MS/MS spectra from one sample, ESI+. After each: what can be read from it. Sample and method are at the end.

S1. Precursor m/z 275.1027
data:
- [74.0239, 7, "C2H4NO2+"]
- [78.0850, 2]
- [118.0652, 8, "C8H8N+ (C6H7NO4 lost)"]
- [130.0653, 12, "C9H8N+ (C5H7NO4 lost)"]
- [156.0809, 9, "C11H10N+ (C3H5NO4 lost)"]
- [159.0919, 93, "C10H11N2+ (C4H4O4 lost)"]
- [168.0805, 6, "C12H10N+ (C2H5NO4 lost)"]
- [184.0760, 44, "C12H10NO+ (C2H5NO3 lost)"]
- [185.1076, 3]
- [188.0705, 8, "C11H10NO2+ (C3H5NO2 lost)"]
- [202.0864, 100, "C12H12NO2+ (C2H3NO2 lost)"]
- [212.0706, 5, "C13H10NO2+ (CH5NO2 lost)"]
- [214.0867, 2]
- [229.0970, 3]
- [231.1136, 3]
- [240.0665, 8, "C14H10NO3+ (H2O + NH3 lost)"]
- [258.0762, 10, "C14H12NO4+ (NH3 lost)"]
- [275.1042, 6, "precursor"]
Level 4: C14H14N2O4 | [M+H]+. tR 2.3 min.

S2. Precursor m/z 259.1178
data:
- [57.0341, 12, "C3H5O+"]
- [93.0701, 25, "C7H9+ (C5H10O6 lost)"]
- [95.0491, 17, "C6H7O+ (C6H12O5 lost)"]
- [97.0287, 8, "C5H5O2+ (C7H14O4 lost)"]
- [98.9755, 13]
- [99.0441, 11, "C5H7O2+ (C7H12O4 lost)"]
- [101.0596, 10, "C5H9O2+ (C7H10O4 lost)"]
- [111.0806, 21, "C7H11O+ (C5H8O5 lost)"]
- [121.0648, 25, "C8H9O+ (C4H10O5 lost)"]
- [123.0806, 10]
- [139.0755, 100, "C8H11O2+ (C4H8O4 lost)"]
- [141.0907, 9, "C8H13O2+ (C4H6O4 lost)"]
- [153.0548, 9, "C8H9O3+ (C4H10O3 lost)"]
- [163.1120, 9, "C11H15O+ (CH4O5 lost)"]
- [167.0707, 38, "C9H11O3+ (C3H8O3 lost)"]
- [185.0808, 23, "C9H13O4+ (C3H6O2 lost)"]
- [241.1074, 8, "C12H17O5+ (H2O lost)"]
- [259.1170, 21, "precursor"]
Ion C12H19O6+, likely [M+H]+ of C12H18O6; structure open. tR 2.0 min.

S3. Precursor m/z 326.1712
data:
- [110.0713, 12, "C5H8N3+"]
- [149.9309, 5]
- [203.1878, 5]
- [235.8569, 4]
- [262.1542, 12]
- [265.1544, 10, "C14H21N2O3+ (CH3NO2 lost)"]
- [280.1660, 100, "C14H22N3O3+ (CH2O2 lost)"]
- [326.1709, 100, "precursor"]
Ion C15H24N3O5+, likely [M+H]+ of C15H23N3O5; structure open. tR 1.8 min.
Structure candidates for C15H23N3O5 [M+H]+, most likely first: 15% O=C(O)CCCCCCCC(=O)NC(Cc1cnc[nH]1)C(=O)O (in silico) | 85% something else

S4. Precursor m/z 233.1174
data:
- [93.0699, 10, "C7H9+ (C7H8O3 lost)"]
- [95.0857, 34, "C7H11+ (C7H6O3 lost)"]
- [105.0701, 14, "C8H9+ (C6H8O3 lost)"]
- [125.0962, 9, "C8H13O+ (C6H4O2 lost)"]
- [135.0808, 15, "C9H11O+ (C5H6O2 lost)"]
- [145.0652, 41, "C10H9O+ (C4H8O2 lost)"]
- [145.1016, 35, "C11H13+ (C3H4O3 lost)"]
- [155.1070, 11]
- [158.0730, 26, "C11H10O+•"]
- [169.0652, 16, "C12H9O+ (C2H8O2 lost)"]
- [173.0963, 72, "C12H13O+ (C2H4O2 lost)"]
- [173.1324, 13]
- [175.1124, 17, "C12H15O+ (C2H2O2 lost)"]
- [192.0783, 10, "C11H12O3+•"]
- [201.0913, 84, "C13H13O2+ (CH4O lost)"]
- [203.0701, 10, "C12H11O3+ (C2H6 lost)"]
- [215.1074, 12, "C14H15O2+ (H2O lost)"]
- [233.1170, 100, "precursor"]
Ion formula C14H17O3+; adduct and structure open. tR 2.6 min.

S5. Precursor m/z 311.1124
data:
- [103.0393, 19, "C4H7O3+"]
- [182.0576, 12, "C9H10O4+•"]
- [191.0331, 13, "C10H7O4+ (C5H12O3 lost)"]
- [191.0702, 23, "C11H11O3+ (C4H8O4 lost)"]
- [192.0785, 25, "C11H12O3+•"]
- [197.0809, 58, "C10H13O4+ (C5H6O3 lost)"]
- [206.0582, 23, "C11H10O4+•"]
- [209.0808, 12, "C11H13O4+ (C4H6O3 lost)"]
- [219.0644, 15]
- [220.0734, 14, "C12H12O4+•"]
- [221.0808, 100, "C12H13O4+ (C3H6O3 lost)"]
- [223.0960, 21, "C12H15O4+ (C3H4O3 lost)"]
- [236.0686, 37, "C12H12O5+•"]
- [247.0974, 23, "C14H15O4+ (CH2O2 + H2O lost)"]
- [251.0922, 41, "C13H15O5+ (C2H4O2 lost)"]
- [275.0930, 15]
- [293.1031, 19, "C15H17O6+ (H2O lost)"]
- [311.1117, 29, "precursor"]
Ion formula C15H19O7+; adduct and structure open. tR 2.0 min.

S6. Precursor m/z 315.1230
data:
- [81.0701, 33, "C6H9+"]
- [97.1012, 23, "C7H13+"]
- [99.0442, 14, "C5H7O2+"]
- [107.0493, 12, "C7H7O+"]
- [107.0856, 16, "C8H11+"]
- [109.0650, 72, "C7H9O+"]
- [111.0804, 28, "C7H11O+"]
- [121.0285, 16, "C7H5O2+ (C11H14O3 lost)"]
- [125.0963, 39, "C8H13O+ (C10H6O4 lost)"]
- [127.0752, 14, "C7H11O2+ (C11H8O3 lost)"]
- [149.0598, 22, "C9H9O2+ (C9H10O3 lost)"]
- [161.0601, 42, "C10H9O2+ (C8H10O3 lost)"]
- [189.1126, 24]
- [223.0762, 20, "C15H11O2+ (C3H8O3 lost)"]
- [255.1014, 24, "C16H15O3+ (C2H4O2 lost)"]
- [265.0864, 12, "C17H13O3+ (CH6O2 lost)"]
- [283.0969, 100, "C17H15O4+ (CH4O lost)"]
- [315.1227, 44, "precursor"]
Ion formula C18H19O5+; adduct and structure open. tR 3.2 min.

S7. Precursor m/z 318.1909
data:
- [71.0496, 8, "C4H7O+"]
- [72.0810, 14]
- [74.0968, 12]
- [86.0239, 12]
- [93.0700, 12, "C7H9+"]
- [95.0494, 14, "C6H7O+"]
- [99.0439, 34, "C5H7O2+"]
- [123.0805, 10]
- [132.0294, 30]
- [153.0910, 14, "C9H13O2+ (C6H15NO4 lost)"]
- [165.0916, 13, "C10H13O2+ (C5H15NO4 lost)"]
- [183.1017, 21, "C10H15O3+ (C5H13NO3 lost)"]
- [187.1103, 9]
- [201.1274, 10, "C14H17O+ (CH11NO5 lost)"]
- [219.1366, 11]
- [247.1330, 24, "C15H19O3+ (H9NO3 lost)"]
- [265.1436, 100, "C15H21O4+ (2 H2O + NH3 lost)"]
- [283.1534, 27, "C15H23O5+ (H2O + NH3 lost)"]
Ion formula C15H28NO6+; adduct and structure open. tR 2.2 min.

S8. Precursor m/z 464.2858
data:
- [89.0599, 38, "C4H9O2+"]
- [93.0701, 19, "C7H9+"]
- [97.1012, 15, "C7H13+"]
- [111.0806, 12, "C7H11O+"]
- [121.0649, 59, "C8H9O+"]
- [125.0962, 21, "C8H13O+"]
- [133.0862, 23, "C6H13O3+"]
- [139.0755, 88, "C8H11O2+"]
- [165.0913, 24, "C10H13O2+"]
- [167.0705, 47, "C9H11O3+"]
- [171.1018, 9, "C9H15O3+"]
- [189.1121, 20, "C9H17O4+"]
- [227.1281, 100, "C12H19O4+"]
- [241.1074, 25, "C12H17O5+"]
- [245.1388, 39, "C12H21O5+"]
- [259.1174, 7, "C12H19O6+"]
- [411.2020, 24]
- [429.2117, 24]
Ion C22H42NO9+, likely [M+NH4]+ of C22H38O9; structure open. tR 3.6 min.

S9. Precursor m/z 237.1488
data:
- [81.0701, 39, "C6H9+ (C8H12O3 lost)"]
- [93.0700, 43, "C7H9+ (C7H12O3 lost)"]
- [95.0492, 47, "C6H7O+ (C8H14O2 lost)"]
- [99.0441, 30]
- [107.0858, 36, "C8H11+ (C6H10O3 lost)"]
- [109.0649, 100, "C7H9O+ (C7H12O2 lost)"]
- [111.0806, 32, "C7H11O+ (C7H10O2 lost)"]
- [121.0647, 37, "C8H9O+ (C6H12O2 lost)"]
- [121.1012, 32, "C9H13+ (C5H8O3 lost)"]
- [139.0753, 41, "C8H11O2+ (C6H10O lost)"]
- [145.1012, 30, "C11H13+ (C3H8O3 lost)"]
- [149.0961, 42, "C10H13O+ (C4H8O2 lost)"]
- [151.0754, 26, "C9H11O2+ (C5H10O lost)"]
- [159.1175, 40, "C12H15+ (C2H6O3 lost)"]
- [177.0914, 28]
- [177.1278, 28, "C12H17O+ (C2H4O2 lost)"]
- [219.1381, 65, "C14H19O2+ (H2O lost)"]
- [237.1487, 67, "precursor"]
Level 3: related to the [M+H-2H2O]+ ion of Dihydroartemisinin, CC1CCC2C(C)C(O)OC3OC4(C)CCC1C32OO4, with -C (-12.0000 Da). That gives C14H21O3+. The formula is firmer than the structure. tR 3.2 min.

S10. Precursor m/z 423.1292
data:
- [95.0494, 10, "C6H7O+"]
- [123.0438, 13, "C7H7O2+"]
- [137.0600, 18, "C8H9O2+"]
- [153.0549, 20, "C8H9O3+"]
- [155.0706, 11, "C8H11O3+"]
- [163.0746, 8, "C10H11O2+"]
- [165.0547, 28, "C9H9O3+"]
- [167.0705, 11, "C9H11O3+"]
- [180.0781, 27, "C10H12O3+•"]
- [181.0498, 100, "C9H9O4+"]
- [183.0657, 10, "C9H11O4+"]
- [193.0501, 14, "C10H9O4+"]
- [197.0447, 31, "C9H9O5+"]
- [197.0805, 8, "C10H13O4+"]
- [207.0647, 16, "C11H11O4+"]
- [208.0734, 83, "C11H12O4+•"]
- [225.0761, 28, "C11H13O5+ (C9H10O5 lost)"]
- [226.0837, 50, "C11H14O5+•"]
Ion C20H23O10+, likely [M+H]+ of C20H22O10; structure open. tR 3.1 min.
Structure candidates for C20H22O10 [M+H]+, most likely first: 47% COc1cc(C(=O)C(CO)Oc2c(OC)cc(C(=O)O)cc2OC)cc(OC)c1O | 53% something else

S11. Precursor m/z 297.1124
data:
- [71.0496, 8, "C4H7O+"]
- [81.0701, 7, "C6H9+"]
- [95.0492, 8, "C6H7O+"]
- [99.0443, 13, "C5H7O2+ (C13H10O2 lost)"]
- [107.0495, 10, "C7H7O+ (C11H10O3 lost)"]
- [107.0854, 9, "C8H11+ (C10H6O4 lost)"]
- [109.0650, 14, "C7H9O+ (C11H8O3 lost)"]
- [111.0806, 7, "C7H11O+ (C11H6O3 lost)"]
- [131.0494, 9, "C9H7O+ (C9H10O3 lost)"]
- [133.0651, 22, "C9H9O+ (C9H8O3 lost)"]
- [135.0807, 7, "C9H11O+ (C9H6O3 lost)"]
- [153.0913, 18]
- [211.0760, 11, "C14H11O2+ (C4H6O2 lost)"]
- [237.0913, 100, "C16H13O2+ (C2H4O2 lost)"]
- [251.1068, 9, "C17H15O2+ (CH2O2 lost)"]
- [279.1019, 34, "C18H15O3+ (H2O lost)"]
- [279.1365, 10]
- [297.1131, 21, "precursor"]
Ion formula C18H17O4+; adduct and structure open. May be an in-source fragment. tR 2.8 min.

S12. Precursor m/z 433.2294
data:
- [55.0548, 4]
- [66.9530, 3]
- [70.0655, 2]
- [72.0811, 100, "C4H10N+"]
- [75.9935, 3]
- [79.9274, 2]
- [103.0390, 3]
- [127.0390, 36, "C6H7O3+"]
- [156.0766, 3]
- [175.0716, 9, "C6H11N2O4+"]
- [185.0572, 7]
- [203.0668, 6, "C7H11N2O5+"]
- [208.2606, 3]
- [231.1710, 8, "C11H23N2O3+"]
- [256.1302, 3]
- [277.9870, 3]
- [284.1247, 12, "C12H18N3O5+ (C6H15NO3 lost)"]
Ion C18H33N4O8+, likely [M+H]+ of C18H32N4O8; structure open. tR 2.2 min.
Structure candidates for C18H32N4O8 [M+H]+, most likely first: 9% CC(C)CC(NC(=O)C(NC(=O)C(CO)NC(=O)C(N)CC(=O)O)C(C)C)C(=O)O (in silico) | 4% CC(C)CC(NC(=O)C(NC(=O)C(CC(=O)O)NC(=O)C(N)CO)C(C)C)C(=O)O (in silico) | 87% something else

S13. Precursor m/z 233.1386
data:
- [79.0545, 3]
- [81.0701, 4]
- [95.0856, 8, "C7H11+ (C4H10O5 lost)"]
- [105.0700, 14, "C8H9+ (C3H12O5 lost)"]
- [123.0806, 55]
- [133.0649, 6, "C9H9O+ (C2H12O4 lost)"]
- [141.0911, 2]
- [151.0756, 100, "C9H11O2+ (C2H10O3 lost)"]
- [169.0861, 5, "C9H13O3+ (C2H8O2 lost)"]
- [187.0967, 3]
- [197.1174, 17, "C11H17O3+ (2 H2O lost)"]
- [215.1281, 2]
Ion C11H21O5+, likely [M+H]+ of C11H20O5; structure open. tR 2.9 min.

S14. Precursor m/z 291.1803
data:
- [55.0548, 16, "C4H7+"]
- [67.0546, 13, "C5H7+"]
- [79.0546, 12, "C6H7+"]
- [81.0701, 11, "C6H9+"]
- [83.0492, 13, "C5H7O+"]
- [83.0857, 21, "C6H11+"]
- [93.0700, 16, "C7H9+ (C7H18O6 lost)"]
- [97.1013, 71, "C7H13+ (C7H14O6 lost)"]
- [107.0856, 40, "C8H11+ (C6H16O6 lost)"]
- [109.1016, 12, "C8H13+ (C6H14O6 lost)"]
- [125.0963, 100, "C8H13O+ (C6H14O5 lost)"]
- [135.0805, 37, "C9H11O+ (C5H16O5 lost)"]
- [153.0912, 35, "C9H13O2+ (C5H14O4 lost)"]
- [171.1021, 24, "C9H15O3+ (C5H12O3 lost)"]
- [189.1124, 38, "C9H17O4+ (C5H10O2 lost)"]
- [217.1437, 59, "C11H21O4+ (C3H6O2 lost)"]
- [227.1277, 27, "C12H19O4+ (C2H8O2 lost)"]
- [273.1686, 51]
Ion C14H27O6+, likely [M+H]+ of C14H26O6; structure open. tR 3.7 min.
Structure candidates for C14H26O6 [M+H]+, most likely first: 18% 9-O-(2,3-dihydroxypropyl) 1-O-ethyl nonanedioate, CCOC(=O)CCCCCCCC(=O)OCC(O)CO (in silico) | 82% something else

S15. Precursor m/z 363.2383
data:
- [55.0549, 6, "C4H7+"]
- [81.0701, 5, "C6H9+"]
- [83.0857, 15, "C6H11+"]
- [85.0286, 5, "C4H5O2+"]
- [93.0700, 11, "C7H9+"]
- [97.1015, 5, "C7H13+"]
- [99.0438, 5, "C5H7O2+"]
- [107.0857, 9, "C8H11+"]
- [111.0804, 9, "C7H11O+"]
- [119.0856, 5, "C9H11+"]
- [123.0806, 5]
- [125.0963, 11, "C8H13O+"]
- [129.0911, 8, "C7H13O2+"]
- [153.0916, 6, "C9H13O2+"]
- [167.0705, 100, "C9H11O3+ (C9H24O4 lost)"]
- [183.1018, 5, "C10H15O3+ (C8H20O4 lost)"]
- [203.1280, 5, "C10H19O4+ (C8H16O3 lost)"]
- [217.1438, 17, "C11H21O4+ (C7H14O3 lost)"]
Ion C18H35O7+, likely [M+H]+ of C18H34O7; structure open. tR 3.5 min.

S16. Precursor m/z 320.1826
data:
- [60.0449, 12, "C2H6NO+"]
- [70.0657, 7, "C4H8N+"]
- [84.0445, 10, "C4H6NO+"]
- [86.0966, 85, "C5H12N+"]
- [99.0446, 5, "C5H7O2+"]
- [102.0550, 18, "C4H8NO2+"]
- [129.0658, 23, "C5H9N2O2+ (C8H17NO4 lost)"]
- [146.1178, 100, "C7H16NO2+ (C6H10N2O4 lost)"]
- [147.0766, 34, "C5H11N2O3+ (C8H15NO3 lost)"]
- [173.1286, 8, "C8H17N2O2+ (C5H9NO4 lost)"]
- [175.0716, 17, "C6H11N2O4+ (C7H15NO2 lost)"]
- [215.1391, 6, "C10H19N2O3+ (C3H7NO3 lost)"]
- [233.1496, 18, "C10H21N2O4+ (C3H5NO2 lost)"]
- [249.1491, 8]
- [267.1220, 6]
- [267.1598, 9]
- [272.9526, 5]
- [302.1727, 8]
Ion C13H26N3O6+, likely [M+H]+ of C13H25N3O6; structure open. tR 1.9 min.
Structure candidates for C13H25N3O6 [M+H]+, most likely first: 19% COC(=O)C(CC(C)C)NC(=O)C(CO)NC(=O)C(N)CO (in silico) | 3% CCC(C)C(NC(=O)C(CO)NC(=O)C(N)CO)C(=O)OC (in silico) | 78% something else

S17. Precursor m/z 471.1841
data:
- [66.0077, 3]
- [91.8923, 4]
- [95.0104, 4, "C3H4NaO2+"]
- [97.1186, 3]
- [112.0126, 4]
- [113.0209, 7, "C3H6NaO3+"]
- [123.0436, 3, "C7H7O2+"]
- [185.0418, 11, "C6H10NaO5+"]
- [201.0392, 3, "C8H9O6+"]
- [203.0522, 4, "C6H12NaO6+"]
- [228.2366, 3]
- [234.0865, 40, "C11H15NaO4+•"]
- [259.0789, 9, "C9H16NaO7+"]
- [277.1059, 4, "C13H18NaO5+ (C7H14O6 lost)"]
- [287.8474, 3]
- [441.1690, 4]
- [471.1834, 100, "precursor"]
Ion C20H32NaO11+, likely [M+Na]+ of C20H32O11; structure open. tR 2.4 min.
Structure candidates for C20H32O11 [M+Na]+, most likely first: 19% COc1cc(CCCO)cc(OC)c1OC(CO)COC1OC(CO)C(O)C(O)C1O (in silico) | 13% COc1cc(OC(CO)COC2OC(CO)C(O)C(O)C2O)c(OC)cc1CCCO | 68% something else

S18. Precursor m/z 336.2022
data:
- [95.0493, 16, "C6H7O+"]
- [109.1017, 7, "C8H13+"]
- [111.0441, 16, "C6H7O2+"]
- [121.1018, 6, "C9H13+"]
- [130.0654, 11]
- [135.1171, 5, "C10H15+"]
- [145.1015, 5, "C11H13+ (C4H17NO7 lost)"]
- [153.1281, 10, "C10H17O+ (C5H13NO6 lost)"]
- [163.1120, 21, "C11H15O+ (C4H15NO6 lost)"]
- [173.0971, 6, "C12H13O+ (C3H17NO6 lost)"]
- [176.0708, 31, "C10H10NO2+ (C5H20O5 lost)"]
- [181.1224, 26, "C11H17O2+ (C4H13NO5 lost)"]
- [191.1069, 42, "C12H15O2+ (C3H15NO5 lost)"]
- [209.1179, 17, "C12H17O3+ (C3H13NO4 lost)"]
- [222.0766, 5]
- [227.1283, 45, "C12H19O4+ (C3H11NO3 lost)"]
- [283.1545, 100, "C15H23O5+ (2 H2O + NH3 lost)"]
- [301.1649, 47, "C15H25O6+ (H2O + NH3 lost)"]
Ion formula C15H30NO7+; adduct and structure open. tR 3.1 min.

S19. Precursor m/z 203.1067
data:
- [79.0545, 5, "C6H7+ (C7H8O2 lost)"]
- [81.0702, 5, "C6H9+ (C7H6O2 lost)"]
- [86.0602, 59]
- [87.0636, 28]
- [104.0707, 9]
- [105.0697, 5, "C8H9+ (C5H6O2 lost)"]
- [119.0861, 6, "C9H11+ (C4H4O2 lost)"]
- [128.0627, 15, "C10H8+•"]
- [143.0857, 55, "C11H11+ (C2H4O2 lost)"]
- [145.1019, 16, "C11H13+ (C2H2O2 lost)"]
- [157.1021, 9, "C12H13+ (CH2O2 lost)"]
- [160.0525, 10, "C10H8O2+•"]
- [171.0806, 61, "C12H11O+ (CH4O lost)"]
- [174.0681, 27, "C11H10O2+•"]
- [175.0757, 49, "C11H11O2+ (C2H4 lost)"]
- [185.0971, 6, "C13H13O+ (H2O lost)"]
- [188.0833, 27, "C12H12O2+•"]
- [203.1068, 100, "precursor"]
Ion formula C13H15O2+; adduct and structure open. tR 2.9 min.

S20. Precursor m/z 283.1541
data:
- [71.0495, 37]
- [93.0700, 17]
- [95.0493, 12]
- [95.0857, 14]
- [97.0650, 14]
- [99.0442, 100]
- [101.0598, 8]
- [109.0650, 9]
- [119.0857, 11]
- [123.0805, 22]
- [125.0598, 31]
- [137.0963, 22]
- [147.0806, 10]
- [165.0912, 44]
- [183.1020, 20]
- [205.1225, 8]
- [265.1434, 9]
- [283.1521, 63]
Unknown. tR 3.0 min.

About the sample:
Source: Homo sapiens
Instrument: Q Exactive
Material: skin swab
Data set: Pharm vs Control Skin study
